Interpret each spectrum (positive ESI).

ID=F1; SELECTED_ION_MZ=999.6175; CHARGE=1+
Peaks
• 511.3019 → 100
• 391.2597 → 38
• 512.3052 → 31
• 369.2779 → 18
• 451.2809 → 13
• 392.2632 → 10
• 351.2673 → 9
• 370.2812 → 8
• 513.3090 → 6
• 409.2705 → 5
• 83.0100 → 4 (C2H4NaO2+)
• 452.2846 → 4
• 352.2712 → 3
• 999.6149 → 3 (precursor)
• 191.1786 → 2
• 429.2990 → 2
• 371.2852 → 2
• 430.3029 → 1
• 410.2744 → 1
• 393.2666 → 1
• 510.3174 → 1
END
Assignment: The ion is C58H88NaO12+. Likely class: Prenol lipids. Confidence 0.98. RT = 14.2 min

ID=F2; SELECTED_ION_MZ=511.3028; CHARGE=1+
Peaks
• 511.3022 → 100 (precursor)
• 391.2603 → 87
• 451.2816 → 66 (C27H40NaO4+ (C2H4O2 lost))
• 191.1795 → 32
• 392.2642 → 27
• 452.2838 → 26
• 369.2790 → 18 (C25H37O2+ (C4H7NaO4 lost))
• 409.2711 → 16
• 351.2685 → 16 (C25H35O+ (C4H9NaO5 lost))
• 440.3172 → 14
• 206.1169 → 12
• 137.1318 → 10 (C10H17+)
• 83.0100 → 10 (C2H4NaO2+)
• 95.0860 → 10 (C7H11+)
• 208.1328 → 9
• 213.1272 → 9 (C15H17O+)
• 227.1428 → 9 (C16H19O+)
• 163.0755 → 8 (C10H11O2+)
• 149.0962 → 7 (C10H13O+)
• 450.3365 → 7
• 109.1015 → 6 (C8H13+)
• 453.2859 → 6
END
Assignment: C29H44O6, [M+Na]+: COC(=O)C1OC=C2C(OC(C)=O)CC3C4(C)CCC5C(C)(C)CCCC5(C)C4CC(O)C3(C)C21 or an isomer (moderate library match). Possibly an in-source product of F1. RT = 14.3 min

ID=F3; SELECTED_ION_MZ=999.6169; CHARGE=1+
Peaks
• 511.3033 → 100
• 391.2606 → 36
• 512.3066 → 30
• 369.2790 → 18 (C25H37O2+)
• 451.2822 → 12
• 392.2642 → 10
• 351.2686 → 9 (C25H35O+)
• 370.2825 → 8
• 513.3098 → 5
• 409.2717 → 5
• 83.0104 → 4
• 352.2719 → 3
• 452.2854 → 3
• 999.6184 → 3 (precursor)
• 191.1793 → 2
• 429.3000 → 2
• 430.3037 → 2
• 393.2678 → 1
• 371.2859 → 1
• 410.2755 → 1
END
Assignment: The ion is C58H88NaO12+. Likely class: Prenol lipids. Confidence 0.98. RT = 14.3 min

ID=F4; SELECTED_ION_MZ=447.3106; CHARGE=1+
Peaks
• 397.2740 → 100 (C26H37O3+ (CH6O2 lost))
• 365.2483 → 85 (C25H33O2+ (C2H10O3 lost))
• 398.2776 → 28
• 366.2507 → 21
• 387.2896 → 15 (C25H39O3+ (C2H4O2 lost))
• 191.1789 → 14
• 227.1070 → 14 (C15H15O2+)
• 447.3119 → 13 (precursor)
• 109.1012 → 13 (C8H13+)
• 445.2960 → 12
• 241.1227 → 11 (C16H17O2+)
• 369.2799 → 10 (C25H37O2+ (C2H6O3 lost))
• 337.2520 → 10 (C24H33O+ (C3H10O4 lost))
• 123.1169 → 9 (C9H15+)
• 95.0854 → 8 (C7H11+)
• 367.2607 → 8 (C25H35O2+ (C2H8O3 lost))
• 107.0858 → 8 (C8H11+)
• 229.1950 → 7 (C17H25+)
• 171.1159 → 7 (C13H15+)
• 137.1319 → 7 (C10H17+)
• 121.1002 → 7 (C9H13+)
• 185.1330 → 7 (C14H17+)
END
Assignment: Likely formula C27H42O5 ([M+H]+, ion C27H43O5+). Confidence 0.95. RT = 14.3 min

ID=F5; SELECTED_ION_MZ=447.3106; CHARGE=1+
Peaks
• 397.2741 → 100 (C26H37O3+ (CH6O2 lost))
• 365.2479 → 79 (C25H33O2+ (C2H10O3 lost))
• 398.2776 → 31
• 366.2517 → 21
• 387.2896 → 20 (C25H39O3+ (C2H4O2 lost))
• 95.0856 → 14 (C7H11+)
• 109.1015 → 13 (C8H13+)
• 369.2802 → 12 (C25H37O2+ (C2H6O3 lost))
• 241.1223 → 12 (C16H17O2+)
• 447.3108 → 11 (precursor)
• 445.2959 → 11
• 227.1075 → 11 (C15H15O2+)
• 191.1796 → 10
• 123.1172 → 10 (C9H15+)
• 367.2629 → 9 (C25H35O2+ (C2H8O3 lost))
• 337.2522 → 9 (C24H33O+ (C3H10O4 lost))
• 213.1279 → 8 (C15H17O+)
• 185.1321 → 8 (C14H17+)
• 121.1010 → 8 (C9H13+)
• 137.1327 → 7 (C10H17+)
• 107.0850 → 7 (C8H11+)
• 81.0702 → 6 (C6H9+)
END
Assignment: Likely formula C27H42O5 ([M+H]+, ion C27H43O5+). Confidence 0.94. RT = 14.3 min

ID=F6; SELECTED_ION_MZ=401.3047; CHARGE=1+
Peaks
• 401.3053 → 100 (precursor)
• 383.2948 → 36 (C26H39O2+ (H2O lost))
• 369.2783 → 31 (C25H37O2+ (CH4O lost))
• 191.1786 → 28
• 351.2684 → 21 (C25H35O+ (CH6O2 lost))
• 95.0851 → 19 (C7H11+)
• 107.0853 → 14 (C8H11+)
• 119.0846 → 14 (C9H11+)
• 121.1008 → 12 (C9H13+)
• 137.1328 → 12 (C10H17+)
• 109.1012 → 11 (C8H13+)
• 323.2721 → 10 (C24H35+ (C2H6O3 lost))
• 261.2219 → 9 (C18H29O+ (C8H12O2 lost))
• 185.1313 → 9 (C14H17+)
• 135.1163 → 9 (C10H15+)
• 133.1002 → 9 (C10H13+)
• 384.2982 → 8
• 131.0849 → 8 (C10H11+)
• 177.0904 → 8 (C11H13O2+)
• 145.1004 → 8 (C11H13+)
• 123.1172 → 8 (C9H15+)
• 365.2842 → 7 (C26H37O+ (2 H2O lost))
END
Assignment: The ion is C26H41O3+. Confidence 1.00. RT = 14.4 min

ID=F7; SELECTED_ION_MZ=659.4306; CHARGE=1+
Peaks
• 109.1010 → 100 (C8H13+)
• 659.4311 → 23 (precursor)
• 581.3985 → 21
• 641.4202 → 20
• 119.0851 → 18 (C9H11+)
• 149.0954 → 16 (C10H13O+)
• 306.1736 → 16
• 147.0801 → 15 (C10H11O+)
• 140.0373 → 13
• 127.1116 → 13 (C8H15O+)
• 157.1010 → 12 (C12H13+)
• 135.0804 → 12 (C9H11O+)
• 145.1006 → 12 (C11H13+)
• 110.1047 → 11
• 199.1481 → 11 (C15H19+)
• 642.4232 → 10
• 171.1163 → 10 (C13H15+)
• 133.1006 → 10 (C10H13+)
• 213.1266 → 10 (C15H17O+)
• 411.2686 → 9 (C30H35O+)
• 121.1008 → 9 (C9H13+)
• 161.0956 → 9 (C11H13O+)
END
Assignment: Level 3: C42H58O6 | [M+H]+ | Fucoxanthin or isomer | CC(=O)OC1CC(C)(C)C(=C=CC(C)=CC=CC(C)=CC=CC=C(C)C=CC=C(C)C(=O)CC23OC2(C)CC(O)CC3(C)C)C(C)(O)C1. Class: Prenol lipids. RT = 14.4 min

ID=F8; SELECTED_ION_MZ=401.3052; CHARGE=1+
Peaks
• 401.3044 → 100 (precursor)
• 383.2943 → 40 (C26H39O2+ (H2O lost))
• 369.2785 → 33 (C25H37O2+ (CH4O lost))
• 191.1791 → 27
• 351.2683 → 21 (C25H35O+ (CH6O2 lost))
• 95.0854 → 17 (C7H11+)
• 121.1010 → 14 (C9H13+)
• 109.1008 → 14 (C8H13+)
• 384.2971 → 11
• 119.0852 → 11 (C9H11+)
• 323.2726 → 10 (C24H35+ (C2H6O3 lost))
• 137.1319 → 10 (C10H17+)
• 107.0853 → 10 (C8H11+)
• 135.1167 → 9 (C10H15+)
• 185.1323 → 9 (C14H17+)
• 261.2208 → 9 (C18H29O+ (C8H12O2 lost))
• 123.1167 → 9 (C9H15+)
• 81.0698 → 8 (C6H9+)
• 105.0696 → 8 (C8H9+)
• 133.1007 → 8 (C10H13+)
• 131.0851 → 8 (C10H11+)
• 370.2819 → 8
END
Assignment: The ion is C26H41O3+. Confidence 1.00. RT = 14.4 min

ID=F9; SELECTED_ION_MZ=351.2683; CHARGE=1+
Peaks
• 351.2678 → 100 (precursor)
• 160.0876 → 14
• 213.1270 → 13 (C15H17O+ (C10H18 lost))
• 159.0799 → 12 (C11H11O+ (C14H24 lost))
• 349.2523 → 9
• 95.0855 → 9 (C7H11+)
• 147.0804 → 6 (C10H11O+)
• 145.0646 → 6 (C10H9O+)
• 161.0950 → 6 (C11H13O+ (C14H22 lost))
• 227.1429 → 6 (C16H19O+ (C9H16 lost))
• 132.0929 → 6
• 199.1116 → 5 (C14H15O+ (C11H20 lost))
• 109.1014 → 5 (C8H13+)
• 81.0699 → 5 (C6H9+)
• 135.1168 → 4 (C10H15+)
• 117.0695 → 4 (C9H9+)
• 133.0646 → 4 (C9H9O+)
• 269.2261 → 4 (C20H29+ (C5H6O lost))
• 107.0856 → 4 (C8H11+)
• 121.1012 → 4 (C9H13+)
• 133.1006 → 4 (C10H13+)
• 131.0857 → 3 (C10H11+)
END
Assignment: Ion formula probably C25H35O+. Confidence 0.78. RT = 14.4 min

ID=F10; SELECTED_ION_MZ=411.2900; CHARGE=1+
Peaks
• 351.2679 → 100 (C25H35O+ (C2H4O2 lost))
• 213.1272 → 92 (C15H17O+ (C12H22O2 lost))
• 269.2263 → 32 (C20H29+ (C7H10O3 lost))
• 227.1426 → 26 (C16H19O+ (C11H20O2 lost))
• 411.2888 → 26 (precursor)
• 352.2710 → 25
• 409.2704 → 20
• 191.1796 → 17
• 125.1322 → 15 (C9H17+)
• 95.0854 → 13 (C7H11+)
• 214.1310 → 13
• 157.1013 → 10 (C12H13+)
• 145.0648 → 10 (C10H9O+)
• 161.0957 → 10 (C11H13O+)
• 95.0489 → 9 (C6H7O+)
• 109.1010 → 9 (C8H13+)
• 145.1009 → 9 (C11H13+)
• 199.1114 → 8 (C14H15O+)
• 81.0699 → 8 (C6H9+)
• 185.1323 → 8 (C14H17+)
• 121.1007 → 8 (C9H13+)
• 123.1164 → 7 (C9H15+)
END
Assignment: The ion is C27H39O3+. Confidence 0.99. RT = 14.4 min

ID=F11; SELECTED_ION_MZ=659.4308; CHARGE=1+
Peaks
• 109.1010 → 100 (C8H13+)
• 659.4294 → 23 (precursor)
• 641.4207 → 20
• 147.0802 → 18 (C10H11O+)
• 581.3990 → 16
• 306.1733 → 15
• 119.0854 → 15 (C9H11+)
• 149.0960 → 14 (C10H13O+)
• 135.0800 → 14 (C9H11O+)
• 157.1004 → 11 (C12H13+)
• 127.1114 → 11 (C8H15O+)
• 140.0372 → 11
• 133.1006 → 11 (C10H13+)
• 161.0955 → 10 (C11H13O+)
• 199.1480 → 10 (C15H19+)
• 411.2678 → 10 (C30H35O+)
• 107.0852 → 10 (C8H11+)
• 110.1045 → 9
• 213.1273 → 9 (C15H17O+)
• 171.1168 → 9 (C13H15+)
• 145.1009 → 8 (C11H13+)
• 642.4230 → 8
END
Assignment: [M+H]+ of C42H58O6. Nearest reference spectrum Fucoxanthin, CC(=O)OC1CC(C)(C)C(=C=CC(C)=CC=CC(C)=CC=CC=C(C)C=CC=C(C)C(=O)CC23OC2(C)CC(O)CC3(C)C)C(C)(O)C1; the fit is partial, so an isomer is as likely. Belongs to Lipids and lipid-like molecules > Prenol lipids. RT = 14.5 min

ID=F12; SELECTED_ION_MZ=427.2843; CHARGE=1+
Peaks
• 191.1794 → 100
• 369.2788 → 76 (C25H37O2+ (C2H2O2 lost))
• 351.2680 → 72 (C25H35O+ (C2H4O3 lost))
• 367.2632 → 50 (C25H35O2+ (C2H4O2 lost))
• 95.0856 → 32 (C7H11+)
• 109.1011 → 29 (C8H13+)
• 427.2847 → 28 (precursor)
• 163.0755 → 27 (C10H11O2+)
• 135.1169 → 21 (C10H15+)
• 149.1323 → 18 (C11H17+)
• 137.1324 → 18 (C10H17+)
• 159.0804 → 18 (C11H11O+)
• 121.1012 → 18 (C9H13+)
• 107.0854 → 17 (C8H11+)
• 123.1167 → 17 (C9H15+)
• 81.0700 → 16 (C6H9+)
• 368.2673 → 15
• 163.1482 → 15 (C12H19+)
• 145.0647 → 14 (C10H9O+)
• 119.0856 → 12 (C9H11+)
• 192.1828 → 11
• 370.2821 → 11
END
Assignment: The ion is C27H39O4+. Confidence 0.99. RT = 14.5 min

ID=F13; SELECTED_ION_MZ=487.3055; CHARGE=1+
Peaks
• 367.2632 → 100 (C25H35O2+ (C4H8O4 lost))
• 427.2844 → 48 (C27H39O4+ (C2H4O2 lost))
• 191.1793 → 41
• 368.2667 → 27
• 163.0752 → 24 (C10H11O2+)
• 229.1222 → 20 (C15H17O2+)
• 203.1066 → 20 (C13H15O2+)
• 271.1693 → 18 (C18H23O2+)
• 109.1012 → 18 (C8H13+)
• 95.0857 → 17 (C7H11+)
• 243.1382 → 16 (C16H19O2+)
• 137.1323 → 16 (C10H17+)
• 215.1068 → 16 (C14H15O2+)
• 428.2881 → 15
• 205.1950 → 14 (C15H25+)
• 189.0911 → 13 (C12H13O2+)
• 123.1168 → 13 (C9H15+)
• 161.0600 → 11 (C10H9O2+)
• 149.1322 → 11 (C11H17+)
• 217.1223 → 10
• 201.0915 → 9 (C13H13O2+)
• 135.1170 → 9 (C10H15+)
END
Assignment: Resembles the [M+H-H2O]+ spectrum of a known compound (COC(=O)C1OC=C2C(OC(C)=O)CC3C4(C)CCC5C(C)(C)CCCC5(C)C4CC(O)C3(C)C21, m/z 471.3105); the precursor differs by +O. (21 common, 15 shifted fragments) Ion formula C29H43O6+. Probably an extra oxygen (hydroxylated or oxidized form); the site is not known. The formula is firmer than the structure. RT = 14.5 min

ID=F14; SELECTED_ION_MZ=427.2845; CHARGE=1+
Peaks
• 191.1793 → 100
• 369.2788 → 69 (C25H37O2+ (C2H2O2 lost))
• 367.2630 → 66 (C25H35O2+ (C2H4O2 lost))
• 351.2684 → 65 (C25H35O+ (C2H4O3 lost))
• 427.2849 → 37 (precursor)
• 95.0856 → 36 (C7H11+)
• 163.0754 → 29 (C10H11O2+)
• 109.1012 → 29 (C8H13+)
• 135.1165 → 23 (C10H15+)
• 137.1322 → 20 (C10H17+)
• 121.1011 → 20 (C9H13+)
• 149.1321 → 19 (C11H17+)
• 123.1168 → 19 (C9H15+)
• 107.0856 → 17 (C8H11+)
• 159.0800 → 17 (C11H11O+)
• 368.2668 → 16
• 145.0645 → 16 (C10H9O+)
• 81.0700 → 16 (C6H9+)
• 163.1483 → 15 (C12H19+)
• 119.0855 → 13 (C9H11+)
• 213.1270 → 12 (C15H17O+)
• 157.1010 → 12 (C12H13+)
END
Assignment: The ion is C27H39O4+. Confidence 0.99. RT = 14.5 min

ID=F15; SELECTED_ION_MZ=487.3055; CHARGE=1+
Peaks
• 367.2633 → 100 (C25H35O2+ (C4H8O4 lost))
• 427.2843 → 48 (C27H39O4+ (C2H4O2 lost))
• 191.1793 → 41
• 163.0753 → 27 (C10H11O2+)
• 368.2668 → 25
• 203.1063 → 21 (C13H15O2+)
• 229.1226 → 21 (C15H17O2+)
• 109.1011 → 19 (C8H13+)
• 271.1696 → 19 (C18H23O2+)
• 95.0855 → 17 (C7H11+)
• 243.1380 → 16 (C16H19O2+)
• 205.1955 → 15 (C15H25+)
• 428.2881 → 14
• 215.1066 → 14 (C14H15O2+)
• 189.0908 → 13 (C12H13O2+)
• 137.1324 → 13 (C10H17+)
• 123.1169 → 12 (C9H15+)
• 217.1225 → 11
• 161.0595 → 11 (C10H9O2+)
• 149.1325 → 10 (C11H17+)
• 157.1010 → 9 (C12H13+)
• 135.1167 → 9 (C10H15+)
END
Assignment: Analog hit: a known compound | COC(=O)C1OC=C2C(OC(C)=O)CC3C4(C)CCC5C(C)(C)CCCC5(C)C4CC(O)C3(C)C21 | [M+H-H2O]+ | delta +15.9949 | +O. 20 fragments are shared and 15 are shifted. Ion formula C29H43O6+. Reads as an extra oxygen (hydroxylated or oxidized form). Treat the relationship as a lead only. RT = 14.5 min

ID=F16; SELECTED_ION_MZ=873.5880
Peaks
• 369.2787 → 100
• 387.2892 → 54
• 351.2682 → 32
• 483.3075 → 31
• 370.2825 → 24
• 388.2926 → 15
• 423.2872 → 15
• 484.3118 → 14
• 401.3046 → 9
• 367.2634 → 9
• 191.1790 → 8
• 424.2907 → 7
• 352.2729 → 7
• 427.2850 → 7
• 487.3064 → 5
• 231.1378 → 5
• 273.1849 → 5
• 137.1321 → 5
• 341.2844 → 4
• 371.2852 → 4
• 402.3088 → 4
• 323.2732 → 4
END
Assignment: No annotation. RT = 14.5 min

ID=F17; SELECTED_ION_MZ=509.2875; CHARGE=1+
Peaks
• 509.2863 → 100 (precursor)
• 391.2591 → 6 (C25H36NaO2+ (C4H6O4 lost))
• 451.2819 → 5
• 440.3162 → 4
• 191.1787 → 3
• 208.1318 → 2
• 95.0855 → 2 (C7H11+)
• 369.2759 → 2
• 206.1178 → 2
• 351.2679 → 2
• 452.2845 → 2
• 104.1069 → 1
END
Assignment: Likely formula C29H42O6 ([M+Na]+, ion C29H42NaO6+). Confidence 0.98. RT = 14.6 min

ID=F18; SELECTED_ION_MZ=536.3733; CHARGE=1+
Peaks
• 536.3721 → 100 (precursor)
• 486.3355 → 48 (C33H44NO2+ (CH6O2 lost))
• 487.3393 → 18
• 105.0695 → 17 (C8H9+)
• 468.3254 → 10 (C33H42NO+ (CH8O3 lost))
• 257.2256 → 8 (C19H29+)
• 95.0854 → 5 (C7H11+)
• 348.1950 → 5 (C23H26NO2+ (C11H24O2 lost))
• 518.3608 → 4 (C34H48NO3+ (H2O lost))
• 119.0844 → 4 (C9H11+)
• 135.1169 → 4 (C10H15+)
• 362.2096 → 4 (C24H28NO2+ (C10H22O2 lost))
• 230.1184 → 4 (C14H16NO2+)
• 123.1166 → 4 (C9H15+)
• 243.2093 → 4 (C18H27+)
• 133.1009 → 4 (C10H13+)
• 488.3423 → 4
• 109.1007 → 4 (C8H13+)
• 137.1319 → 4 (C10H17+)
• 121.1002 → 4 (C9H13+)
• 230.2015 → 4
• 337.2515 → 4 (C24H33O+ (C10H17NO3 lost))
END
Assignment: Likely formula C34H49NO4 ([M+H]+, ion C34H50NO4+). Confidence 0.94. RT = 14.6 min

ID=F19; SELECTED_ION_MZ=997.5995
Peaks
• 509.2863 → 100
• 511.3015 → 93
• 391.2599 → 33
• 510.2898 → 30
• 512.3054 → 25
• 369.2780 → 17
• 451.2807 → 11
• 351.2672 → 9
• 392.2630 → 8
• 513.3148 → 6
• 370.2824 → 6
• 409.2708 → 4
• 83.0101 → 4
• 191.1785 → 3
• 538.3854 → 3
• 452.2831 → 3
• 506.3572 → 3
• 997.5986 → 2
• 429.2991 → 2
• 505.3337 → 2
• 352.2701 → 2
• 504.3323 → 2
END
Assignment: Unknown. RT = 14.6 min

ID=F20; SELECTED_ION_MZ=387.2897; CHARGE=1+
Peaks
• 369.2780 → 100 (C25H37O2+ (H2O lost))
• 370.2815 → 26
• 351.2678 → 17 (C25H35O+ (2 H2O lost))
• 95.0856 → 15 (C7H11+)
• 109.1011 → 15 (C8H13+)
• 387.2889 → 13 (precursor)
• 137.1318 → 13 (C10H17+)
• 131.0851 → 12 (C10H11+)
• 149.1319 → 11 (C11H17+)
• 105.0695 → 10 (C8H9+)
• 107.0853 → 9 (C8H11+)
• 123.1163 → 9 (C9H15+)
• 81.0698 → 9 (C6H9+)
• 135.1162 → 8 (C10H15+)
• 191.1783 → 8
• 121.1008 → 8 (C9H13+)
• 119.0852 → 8 (C9H11+)
• 231.1376 → 7 (C15H19O2+ (C10H20O lost))
• 145.1006 → 7 (C11H13+)
• 163.1471 → 6 (C12H19+)
• 273.1846 → 6 (C18H25O2+ (C7H14O lost))
• 159.1165 → 6 (C12H15+)
END
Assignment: Likely formula C25H38O3 ([M+H]+, ion C25H39O3+). Confidence 0.84. RT = 14.6 min.
Candidates for C25H38O3 [M+H]+, with the chance of each: 0.08 CC1(C)CCCC2(C)C1CCC1(C)C3CC(O)C4=CC(=O)OC4C3(C)CCC21 | 0.04 CC1(C)CCCC2(C)C1CCC1(C)C2CC(O)C2(C)C3=C(CCC12)COC3=O | 0.88 other

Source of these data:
Source: Hyrtios (sponge)
Extract: dichloromethane-methanol (1:1)
Setting: Solomon Islands
Material: frozen sponge tissue
Method: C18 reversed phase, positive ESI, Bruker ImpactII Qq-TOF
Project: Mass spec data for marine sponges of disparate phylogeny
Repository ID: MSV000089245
